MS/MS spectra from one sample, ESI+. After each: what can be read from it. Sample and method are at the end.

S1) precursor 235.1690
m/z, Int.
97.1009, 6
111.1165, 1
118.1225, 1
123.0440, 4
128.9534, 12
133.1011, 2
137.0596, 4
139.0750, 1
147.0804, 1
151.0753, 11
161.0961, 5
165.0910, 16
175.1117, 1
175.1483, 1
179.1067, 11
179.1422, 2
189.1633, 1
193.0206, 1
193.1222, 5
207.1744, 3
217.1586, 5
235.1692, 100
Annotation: C15H23O2+; most likely C15H22O2 as [M+H]+. No structure assigned. Retention time: 18.6 min.
Annotated peaks: 97.1009 = C7H13+ | 111.1165 = C8H15+ | 123.0440 = C7H7O2+ | 133.1011 = C10H13+ | 137.0596 = C8H9O2+ (loss of C7H14) | 139.0750 = C8H11O2+ (loss of C7H12) | 147.0804 = C10H11O+ (loss of C5H12O) | 151.0753 = C9H11O2+ (loss of C6H12) | 161.0961 = C11H13O+ (loss of C4H10O) | 165.0910 = C10H13O2+ (loss of C5H10) | 175.1117 = C12H15O+ (loss of C3H8O) | 175.1483 = C13H19+ (loss of C2H4O2) | 179.1067 = C11H15O2+ (loss of C4H8) | 179.1422 = C12H19O+ (loss of C3H4O) | 189.1633 = C14H21+ (loss of CH2O2) | 193.1222 = C12H17O2+ (loss of C3H6) | 207.1744 = C14H23O+ (loss of CO) | 217.1586 = C15H21O+ (loss of H2O) | 235.1692 = C15H23O2+ (precursor)

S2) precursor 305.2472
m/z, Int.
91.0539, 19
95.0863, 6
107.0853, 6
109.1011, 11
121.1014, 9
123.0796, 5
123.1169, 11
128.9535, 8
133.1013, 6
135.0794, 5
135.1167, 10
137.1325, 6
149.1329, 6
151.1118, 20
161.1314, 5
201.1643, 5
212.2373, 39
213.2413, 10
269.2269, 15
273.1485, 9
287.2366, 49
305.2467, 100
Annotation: C20H33O2+; most likely C20H32O2 as [M+H]+. No structure assigned. Retention time: 18.7 min.
Annotated peaks: 91.0539 = C7H7+ | 95.0863 = C7H11+ | 107.0853 = C8H11+ | 109.1011 = C8H13+ | 121.1014 = C9H13+ | 123.0796 = C8H11O+ | 123.1169 = C9H15+ | 133.1013 = C10H13+ | 135.0794 = C9H11O+ | 135.1167 = C10H15+ | 137.1325 = C10H17+ | 149.1329 = C11H17+ | 151.1118 = C10H15O+ | 161.1314 = C12H17+ | 201.1643 = C15H21+ | 269.2269 = C20H29+ (loss of 2 H2O) | 287.2366 = C20H31O+ (loss of H2O) | 305.2467 = C20H33O2+ (precursor)

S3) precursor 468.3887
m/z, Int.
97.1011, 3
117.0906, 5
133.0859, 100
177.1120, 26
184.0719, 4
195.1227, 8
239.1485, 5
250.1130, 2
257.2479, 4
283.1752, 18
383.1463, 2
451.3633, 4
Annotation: C24H54NO7+; most likely C24H50O7 as [M+NH4]+. No structure assigned. Class: Organooxygen compounds. Retention time: 18.5 min.
Annotated peaks: 117.0906 = C6H13O2+ | 195.1227 = C8H19O5+ | 239.1485 = C10H23O6+ | 283.1752 = C12H27O7+ | 451.3633 = C24H51O7+ (loss of NH3)
Chance of each structure for C24H50O7 [M+NH4]+: Hexaethylene glycol monododecyl ether, CCCCCCCCCCCCOCCOCCOCCOCCOCCOCCO, p=0.30 | CCCCCCCCCCC(C)OCCOCCOCCOCCOCCOCCO (in silico), p=0.07 | CC(C)CC(C)CC(CC(C)C)OCCOCCOCCOCCOCCOCCO, p=0.07 | something else, p=0.56

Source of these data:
Source: Homo sapiens
MS platform: LTQ Orbitrap Velos
Study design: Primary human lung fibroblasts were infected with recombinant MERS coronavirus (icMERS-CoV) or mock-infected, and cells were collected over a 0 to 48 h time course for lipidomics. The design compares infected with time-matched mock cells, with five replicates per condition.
Treatment: mock infection (no virus)
Material: primary lung fibroblasts
Method: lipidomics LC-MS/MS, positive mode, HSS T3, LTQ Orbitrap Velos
Time: 48 h
Study: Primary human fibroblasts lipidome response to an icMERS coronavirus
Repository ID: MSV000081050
